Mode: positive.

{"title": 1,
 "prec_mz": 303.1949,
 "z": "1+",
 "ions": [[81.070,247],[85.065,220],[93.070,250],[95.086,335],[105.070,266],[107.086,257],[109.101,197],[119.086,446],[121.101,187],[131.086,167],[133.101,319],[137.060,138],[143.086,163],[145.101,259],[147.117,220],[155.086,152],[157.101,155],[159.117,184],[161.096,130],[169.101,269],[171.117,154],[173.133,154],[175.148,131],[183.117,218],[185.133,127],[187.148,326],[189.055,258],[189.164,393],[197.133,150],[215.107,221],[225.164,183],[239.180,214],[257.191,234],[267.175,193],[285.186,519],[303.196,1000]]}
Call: Composition C19H27O3+; not identified further. Estimated probability 0.99. tR 183 s.
Assigned peaks: 81.070 C6H9+; 85.065 C5H9O+; 93.070 C7H9+; 95.086 C7H11+; 105.070 C8H9+ (C11H18O3 lost); 107.086 C8H11+ (C11H16O3 lost); 109.101 C8H13+ (C11H14O3 lost); 119.086 C9H11+ (C10H16O3 lost); 137.060 C8H9O2+ (C11H18O lost); 143.086 C11H11+ (C8H16O3 lost); 155.086 C12H11+ (C7H16O3 lost); 157.101 C12H13+ (C7H14O3 lost); 161.096 C11H13O+ (C8H14O2 lost); 169.101 C13H13+ (C6H14O3 lost); 171.117 C13H15+ (C6H12O3 lost); 175.148 C13H19+ (C6H8O3 lost); 183.117 C14H15+ (C5H12O3 lost); 185.133 C14H17+ (C5H10O3 lost); 187.148 C14H19+ (C5H8O3 lost); 189.055 C11H9O3+ (C8H18 lost); 189.164 C14H21+ (C5H6O3 lost); 197.133 C15H17+ (C4H10O3 lost); 215.107 C14H15O2+ (C5H12O lost); 225.164 C17H21+ (C2H6O3 lost); 239.180 C18H23+ (CH2O2 + H2O lost); 257.191 C18H25O+ (CH2O2 lost); 267.175 C19H23O+ (2 H2O lost); 285.186 C19H25O2+ (H2O lost); 303.196 precursor

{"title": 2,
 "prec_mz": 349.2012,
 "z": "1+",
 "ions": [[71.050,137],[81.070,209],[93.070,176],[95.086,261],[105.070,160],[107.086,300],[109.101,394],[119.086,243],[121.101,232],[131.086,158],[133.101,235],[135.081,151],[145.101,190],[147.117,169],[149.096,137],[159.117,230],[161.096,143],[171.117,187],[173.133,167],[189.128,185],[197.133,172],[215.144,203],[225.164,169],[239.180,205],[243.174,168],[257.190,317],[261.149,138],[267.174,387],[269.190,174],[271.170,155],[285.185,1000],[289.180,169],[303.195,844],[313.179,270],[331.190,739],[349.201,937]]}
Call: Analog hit: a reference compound | C=CC1(C)CC(O)C2(CCC3C(C)(C(=O)O)CCCC3(C)C2=O)C1 | [M+H]+ | delta +13.9793 | +O -H2. (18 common, 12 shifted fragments) So [M+H]+ of C20H28O5. The scaffold is a hypothesis. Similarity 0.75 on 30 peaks. tR 187 s.
Assigned peaks: 105.070 C8H9+; 107.086 C8H11+; 109.101 C8H13+; 119.086 C9H11+; 135.081 C9H11O+; 149.096 C10H13O+; 161.096 C11H13O+ (C9H16O4 lost); 171.117 C13H15+ (C7H14O5 lost); 189.128 C13H17O+ (C7H12O4 lost); 197.133 C15H17+ (C5H12O5 lost); 215.144 C15H19O+ (C5H10O4 lost); 243.174 C17H23O+ (C3H6O4 lost); 257.190 C18H25O+ (C2H4O4 lost); 267.174 C19H23O+ (CH6O4 lost); 269.190 C19H25O+ (CH4O4 lost); 285.185 C19H25O2+ (CH2O2 + H2O lost); 303.195 C19H27O3+ (CH2O2 lost); 313.179 C20H25O3+ (2 H2O lost); 331.190 C20H27O4+ (H2O lost); 349.201 precursor

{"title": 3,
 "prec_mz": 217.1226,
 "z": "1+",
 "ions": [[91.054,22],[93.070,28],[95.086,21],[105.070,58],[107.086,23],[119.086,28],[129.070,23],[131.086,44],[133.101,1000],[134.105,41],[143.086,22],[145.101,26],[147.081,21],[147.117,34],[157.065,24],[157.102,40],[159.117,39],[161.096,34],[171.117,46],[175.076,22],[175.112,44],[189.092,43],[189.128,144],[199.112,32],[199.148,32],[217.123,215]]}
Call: Composition C14H17O2+; not identified further. Estimated probability 1.00. tR 188 s.
Assigned peaks: 105.070 C8H9+ (C6H8O2 lost); 157.102 C12H13+ (C2H4O2 lost); 171.117 C13H15+ (CH2O2 lost); 175.112 C12H15O+ (C2H2O lost); 189.092 C12H13O2+ (C2H4 lost); 189.128 C13H17O+ (CO lost); 217.123 precursor

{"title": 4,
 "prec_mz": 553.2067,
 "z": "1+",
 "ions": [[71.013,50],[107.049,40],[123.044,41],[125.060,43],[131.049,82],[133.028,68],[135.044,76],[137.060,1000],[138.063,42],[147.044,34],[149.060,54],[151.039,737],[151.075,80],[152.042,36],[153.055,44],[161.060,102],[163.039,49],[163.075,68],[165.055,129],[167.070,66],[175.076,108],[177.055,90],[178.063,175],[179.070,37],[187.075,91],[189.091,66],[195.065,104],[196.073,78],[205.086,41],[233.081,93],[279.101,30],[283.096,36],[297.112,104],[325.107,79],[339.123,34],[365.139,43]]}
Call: C30H33O10+; most likely C30H32O10 as [M+H]+. No structure assigned. Estimated probability 0.96. tR 181 s.
Assigned peaks: 71.013 C3H3O2+; 107.049 C7H7O+; 123.044 C7H7O2+; 125.060 C7H9O2+; 131.049 C9H7O+; 133.028 C8H5O2+; 135.044 C8H7O2+; 137.060 C8H9O2+; 149.060 C9H9O2+; 151.039 C8H7O3+; 151.075 C9H11O2+; 153.055 C8H9O3+; 161.060 C10H9O2+; 163.039 C9H7O3+; 163.075 C10H11O2+; 165.055 C9H9O3+; 167.070 C9H11O3+; 175.076 C11H11O2+; 177.055 C10H9O3+; 178.063 C10H10O3+•; 187.075 C12H11O2+; 189.091 C12H13O2+; 195.065 C10H11O4+; 205.086 C12H13O3+; 233.081 C13H13O4+; 297.112 C18H17O4+; 325.107 C19H17O5+; 365.139 C22H21O5+ (C8H12O5 lost)

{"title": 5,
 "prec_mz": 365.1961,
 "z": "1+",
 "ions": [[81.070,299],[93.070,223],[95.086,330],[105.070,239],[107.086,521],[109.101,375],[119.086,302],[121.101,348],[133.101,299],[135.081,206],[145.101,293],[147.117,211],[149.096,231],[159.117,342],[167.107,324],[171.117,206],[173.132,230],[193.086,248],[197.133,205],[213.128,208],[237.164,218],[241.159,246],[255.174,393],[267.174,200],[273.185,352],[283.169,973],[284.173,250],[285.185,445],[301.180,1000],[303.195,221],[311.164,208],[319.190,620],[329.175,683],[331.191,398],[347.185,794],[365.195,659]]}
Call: C20H29O6+; most likely C20H28O6 as [M+H]+. No structure assigned. Estimated probability 0.92. tR 184 s.
Assigned peaks: 81.070 C6H9+; 93.070 C7H9+; 95.086 C7H11+; 105.070 C8H9+; 107.086 C8H11+; 109.101 C8H13+; 119.086 C9H11+; 135.081 C9H11O+; 149.096 C10H13O+; 167.107 C10H15O2+ (C10H14O4 lost); 171.117 C13H15+ (C7H14O6 lost); 193.086 C11H13O3+ (C9H16O3 lost); 197.133 C15H17+ (C5H12O6 lost); 213.128 C15H17O+ (C5H12O5 lost); 237.164 C18H21+ (C2H8O6 lost); 241.159 C17H21O+ (C3H8O5 lost); 255.174 C18H23O+ (C2H6O5 lost); 267.174 C19H23O+ (CH6O5 lost); 273.185 C18H25O2+ (C2H4O4 lost); 283.169 C19H23O2+ (CH6O4 lost); 285.185 C19H25O2+ (CH4O4 lost); 301.180 C19H25O3+ (CH2O2 + H2O lost); 303.195 C19H27O3+ (CH2O3 lost); 311.164 C20H23O3+ (3 H2O lost); 319.190 C19H27O4+ (CH2O2 lost); 329.175 C20H25O4+ (2 H2O lost); 347.185 C20H27O5+ (H2O lost); 365.195 precursor

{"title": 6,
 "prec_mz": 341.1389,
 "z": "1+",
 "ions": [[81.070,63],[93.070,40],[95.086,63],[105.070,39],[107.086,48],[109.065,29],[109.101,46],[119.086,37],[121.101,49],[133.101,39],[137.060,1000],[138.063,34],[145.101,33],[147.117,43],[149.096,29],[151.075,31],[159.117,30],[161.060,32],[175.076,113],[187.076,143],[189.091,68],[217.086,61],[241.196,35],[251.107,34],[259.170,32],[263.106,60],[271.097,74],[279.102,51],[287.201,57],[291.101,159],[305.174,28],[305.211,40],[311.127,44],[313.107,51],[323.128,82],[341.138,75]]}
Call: Composition C20H21O5+; not identified further. Estimated probability 1.00. tR 187 s.
Chance of each structure: pinoresinol, COc1cc(C2OCC3C(c4ccc(O)c(OC)c4)OCC23)ccc1O as [M+H-H2O]+: 0.23; COc1cc(C2OCC3C(c4ccc5c(c4)CO5)OCC23)ccc1O as [M+H]+: 0.03; not listed: 0.74
Assigned peaks: 81.070 C6H9+; 93.070 C7H9+; 95.086 C7H11+; 107.086 C8H11+; 109.101 C8H13+; 137.060 C8H9O2+; 175.076 C11H11O2+ (C9H10O3 lost); 187.076 C12H11O2+ (C8H10O3 lost); 189.091 C12H13O2+ (C8H8O3 lost); 217.086 C13H13O3+ (C7H8O2 lost); 263.106 C18H15O2+ (C2H6O3 lost); 271.097 C16H15O4+ (C4H6O lost); 279.102 C18H15O3+ (C2H6O2 lost); 291.101 C19H15O3+ (CH6O2 lost); 311.127 C19H19O4+ (CH2O lost); 313.107 C18H17O5+ (C2H4 lost); 323.128 C20H19O4+ (H2O lost); 341.138 precursor

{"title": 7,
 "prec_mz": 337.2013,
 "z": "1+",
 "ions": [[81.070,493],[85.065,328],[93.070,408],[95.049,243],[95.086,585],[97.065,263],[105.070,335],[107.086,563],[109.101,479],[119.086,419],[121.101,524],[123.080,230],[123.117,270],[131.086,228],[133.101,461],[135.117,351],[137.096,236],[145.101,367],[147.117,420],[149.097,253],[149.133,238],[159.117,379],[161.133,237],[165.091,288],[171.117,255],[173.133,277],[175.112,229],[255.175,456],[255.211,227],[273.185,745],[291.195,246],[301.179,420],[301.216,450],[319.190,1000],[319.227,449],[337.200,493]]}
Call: Composition C19H29O5+; not identified further. Estimated probability 0.96. tR 178 s.
Assigned peaks: 81.070 C6H9+; 85.065 C5H9O+; 93.070 C7H9+; 95.049 C6H7O+; 95.086 C7H11+; 97.065 C6H9O+; 105.070 C8H9+; 107.086 C8H11+; 109.101 C8H13+; 119.086 C9H11+; 123.080 C8H11O+; 137.096 C9H13O+; 149.097 C10H13O+ (C9H16O4 lost); 149.133 C11H17+ (C8H12O5 lost); 161.133 C12H17+ (C7H12O5 lost); 165.091 C10H13O2+ (C9H16O3 lost); 171.117 C13H15+ (C6H14O5 lost); 175.112 C12H15O+ (C7H14O4 lost); 255.175 C18H23O+ (CH6O4 lost); 273.185 C18H25O2+ (CH2O2 + H2O lost); 291.195 C18H27O3+ (CH2O2 lost); 301.179 C19H25O3+ (2 H2O lost); 319.190 C19H27O4+ (H2O lost); 337.200 precursor

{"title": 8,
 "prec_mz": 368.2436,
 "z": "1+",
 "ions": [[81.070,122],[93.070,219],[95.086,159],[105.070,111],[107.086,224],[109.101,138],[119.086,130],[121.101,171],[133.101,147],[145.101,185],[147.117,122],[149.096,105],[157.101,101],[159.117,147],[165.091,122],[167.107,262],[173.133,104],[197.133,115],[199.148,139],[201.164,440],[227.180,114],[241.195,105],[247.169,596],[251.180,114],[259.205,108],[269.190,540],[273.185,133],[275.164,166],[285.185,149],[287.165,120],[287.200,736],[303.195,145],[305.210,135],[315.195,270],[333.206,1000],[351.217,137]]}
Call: C20H34NO5+; most likely C20H30O5 as [M+NH4]+. No structure assigned. Estimated probability 0.96. tR 181 s.
Chance of each structure for C20H30O5 [M+NH4]+: CC1C(=O)C23CC(O)C4C(C)(C(=O)O)CCCC4(C)C2(O)CCC1C3: 0.10; Oryzalic acid A, CC(C)(C(=O)O)C1CCC23CC(CCC2C1(C)CC(=O)O)C1(C)OC31: 0.05; CC1C(=O)C23CCC4C(C)(C(=O)O)CCCC4(C)C2(O)CC(O)C1C3: 0.04; CC1(C(=O)O)CCCC2(C)C1CCC13OC1C1(C(C)(C)O)OC1CC23: 0.04; not listed: 0.77
Assigned peaks: 81.070 C6H9+; 93.070 C7H9+; 95.086 C7H11+; 105.070 C8H9+; 107.086 C8H11+; 109.101 C8H13+; 119.086 C9H11+; 149.096 C10H13O+; 157.101 C12H13+; 165.091 C10H13O2+; 167.107 C10H15O2+; 197.133 C15H17+ (C5H17NO5 lost); 199.148 C15H19+ (C5H15NO5 lost); 201.164 C15H21+ (C5H13NO5 lost); 227.180 C17H23+ (C3H11NO5 lost); 241.195 C18H25+ (C2H9NO5 lost); 247.169 C16H23O2+ (C4H11NO3 lost); 251.180 C19H23+ (CH11NO5 lost); 259.205 C18H27O+ (C2H7NO4 lost); 269.190 C19H25O+ (CH9NO4 lost); 273.185 C18H25O2+ (C2H9NO3 lost); 275.164 C17H23O3+ (C3H11NO2 lost); 285.185 C19H25O2+ (CH9NO3 lost); 287.165 C18H23O3+ (C2H11NO2 lost); 287.200 C19H27O2+ (CH7NO3 lost); 303.195 C19H27O3+ (CH7NO2 lost); 305.210 C19H29O3+ (CH5NO2 lost); 315.195 C20H27O3+ (2 H2O + NH3 lost); 333.206 C20H29O4+ (H2O + NH3 lost); 351.217 C20H31O5+ (NH3 lost)

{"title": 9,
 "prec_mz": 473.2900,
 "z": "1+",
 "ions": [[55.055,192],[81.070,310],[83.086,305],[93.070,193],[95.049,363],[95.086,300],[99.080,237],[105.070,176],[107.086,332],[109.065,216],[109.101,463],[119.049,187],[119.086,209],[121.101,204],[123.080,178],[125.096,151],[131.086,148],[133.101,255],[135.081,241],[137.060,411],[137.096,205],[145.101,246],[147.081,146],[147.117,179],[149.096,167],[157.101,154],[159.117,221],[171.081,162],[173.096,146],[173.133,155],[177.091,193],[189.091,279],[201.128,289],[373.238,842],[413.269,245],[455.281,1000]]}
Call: Composition C28H41O6+; not identified further. Estimated probability 0.99. tR 179 s.
Assigned peaks: 55.055 C4H7+; 81.070 C6H9+; 83.086 C6H11+; 93.070 C7H9+; 95.049 C6H7O+; 95.086 C7H11+; 99.080 C6H11O+; 105.070 C8H9+; 107.086 C8H11+; 109.065 C7H9O+; 109.101 C8H13+; 119.049 C8H7O+; 119.086 C9H11+; 123.080 C8H11O+; 125.096 C8H13O+; 135.081 C9H11O+; 137.060 C8H9O2+; 137.096 C9H13O+; 147.081 C10H11O+; 149.096 C10H13O+; 157.101 C12H13+; 171.081 C12H11O+; 173.096 C12H13O+; 177.091 C11H13O2+; 189.091 C12H13O2+; 201.128 C14H17O+; 373.238 C23H33O4+ (C5H8O2 lost); 413.269 C26H37O4+ (C2H4O2 lost); 455.281 C28H39O5+ (H2O lost)

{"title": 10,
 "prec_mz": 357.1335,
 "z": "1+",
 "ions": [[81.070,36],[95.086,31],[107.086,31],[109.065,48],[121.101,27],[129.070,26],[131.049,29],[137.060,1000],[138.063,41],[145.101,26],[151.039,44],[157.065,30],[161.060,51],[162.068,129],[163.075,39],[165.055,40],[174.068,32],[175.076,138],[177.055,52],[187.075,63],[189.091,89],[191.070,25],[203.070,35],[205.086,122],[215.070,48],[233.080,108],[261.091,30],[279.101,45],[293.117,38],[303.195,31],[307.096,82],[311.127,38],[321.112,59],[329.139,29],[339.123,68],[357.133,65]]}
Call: Composition C20H21O6+; not identified further. Estimated probability 1.00. tR 178 s.
Assigned peaks: 109.065 C7H9O+; 137.060 C8H9O2+; 151.039 C8H7O3+; 161.060 C10H9O2+ (C10H12O4 lost); 162.068 C10H10O2+•; 175.076 C11H11O2+ (C9H10O4 lost); 177.055 C10H9O3+ (C10H12O3 lost); 187.075 C12H11O2+ (C8H10O4 lost); 189.091 C12H13O2+ (C8H8O4 lost); 205.086 C12H13O3+ (C8H8O3 lost); 215.070 C13H11O3+ (C7H10O3 lost); 233.080 C13H13O4+ (C7H8O2 lost); 279.101 C18H15O3+ (C2H6O3 lost); 307.096 C19H15O4+ (CH6O2 lost); 321.112 C20H17O4+ (2 H2O lost); 339.123 C20H19O5+ (H2O lost); 357.133 precursor

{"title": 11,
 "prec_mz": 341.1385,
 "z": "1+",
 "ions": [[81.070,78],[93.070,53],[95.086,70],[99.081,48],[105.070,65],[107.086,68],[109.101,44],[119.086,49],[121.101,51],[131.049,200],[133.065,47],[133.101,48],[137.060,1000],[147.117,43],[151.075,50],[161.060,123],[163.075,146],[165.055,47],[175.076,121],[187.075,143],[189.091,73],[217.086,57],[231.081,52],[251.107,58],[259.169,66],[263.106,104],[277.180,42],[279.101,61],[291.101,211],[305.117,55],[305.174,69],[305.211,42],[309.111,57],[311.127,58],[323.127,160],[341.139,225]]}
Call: Composition C20H21O5+; not identified further. Estimated probability 1.00. tR 176 s.
Assigned peaks: 81.070 C6H9+; 93.070 C7H9+; 95.086 C7H11+; 99.081 C6H11O+; 105.070 C8H9+; 107.086 C8H11+; 109.101 C8H13+; 119.086 C9H11+; 131.049 C9H7O+; 133.065 C9H9O+; 137.060 C8H9O2+; 151.075 C9H11O2+ (C11H10O3 lost); 161.060 C10H9O2+ (C10H12O3 lost); 163.075 C10H11O2+ (C10H10O3 lost); 165.055 C9H9O3+ (C11H12O2 lost); 175.076 C11H11O2+ (C9H10O3 lost); 187.075 C12H11O2+ (C8H10O3 lost); 189.091 C12H13O2+ (C8H8O3 lost); 217.086 C13H13O3+ (C7H8O2 lost); 231.081 C17H11O+ (C3H10O4 lost); 251.107 C17H15O2+ (C3H6O3 lost); 263.106 C18H15O2+ (C2H6O3 lost); 279.101 C18H15O3+ (C2H6O2 lost); 291.101 C19H15O3+ (CH6O2 lost); 305.117 C20H17O3+ (2 H2O lost); 309.111 C19H17O4+ (CH4O lost); 311.127 C19H19O4+ (CH2O lost); 323.127 C20H19O4+ (H2O lost); 341.139 precursor

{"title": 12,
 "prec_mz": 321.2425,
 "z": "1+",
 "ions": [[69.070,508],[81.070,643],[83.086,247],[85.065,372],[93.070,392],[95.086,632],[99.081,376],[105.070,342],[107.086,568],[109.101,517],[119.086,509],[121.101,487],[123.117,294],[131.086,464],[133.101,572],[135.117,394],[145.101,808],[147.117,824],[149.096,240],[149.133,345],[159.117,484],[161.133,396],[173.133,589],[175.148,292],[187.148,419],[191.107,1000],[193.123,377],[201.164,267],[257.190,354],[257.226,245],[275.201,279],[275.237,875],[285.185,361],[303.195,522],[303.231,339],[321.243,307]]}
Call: Composition C20H33O3+; not identified further. Estimated probability 1.00. tR 186 s.
Assigned peaks: 69.070 C5H9+; 81.070 C6H9+; 83.086 C6H11+; 85.065 C5H9O+; 93.070 C7H9+; 95.086 C7H11+; 99.081 C6H11O+; 105.070 C8H9+; 107.086 C8H11+; 109.101 C8H13+; 119.086 C9H11+; 149.096 C10H13O+ (C10H20O2 lost); 149.133 C11H17+ (C9H16O3 lost); 161.133 C12H17+ (C8H16O3 lost); 175.148 C13H19+ (C7H14O3 lost); 187.148 C14H19+ (C6H14O3 lost); 191.107 C12H15O2+ (C8H18O lost); 193.123 C12H17O2+ (C8H16O lost); 201.164 C15H21+ (C5H12O3 lost); 257.190 C18H25O+ (C2H8O2 lost); 257.226 C19H29+ (CH2O2 + H2O lost); 275.201 C18H27O2+ (C2H6O lost); 275.237 C19H31O+ (CH2O2 lost); 303.231 C20H31O2+ (H2O lost); 321.243 precursor

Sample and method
Source given for the study: environmental samples
Instrument: Q Exactive
Preparation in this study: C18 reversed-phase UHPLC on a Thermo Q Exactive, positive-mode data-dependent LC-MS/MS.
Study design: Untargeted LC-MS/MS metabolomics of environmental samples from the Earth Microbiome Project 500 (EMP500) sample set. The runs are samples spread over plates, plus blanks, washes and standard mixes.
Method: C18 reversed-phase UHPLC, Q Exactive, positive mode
Data set: EMP 500 Metabolomics
MassIVE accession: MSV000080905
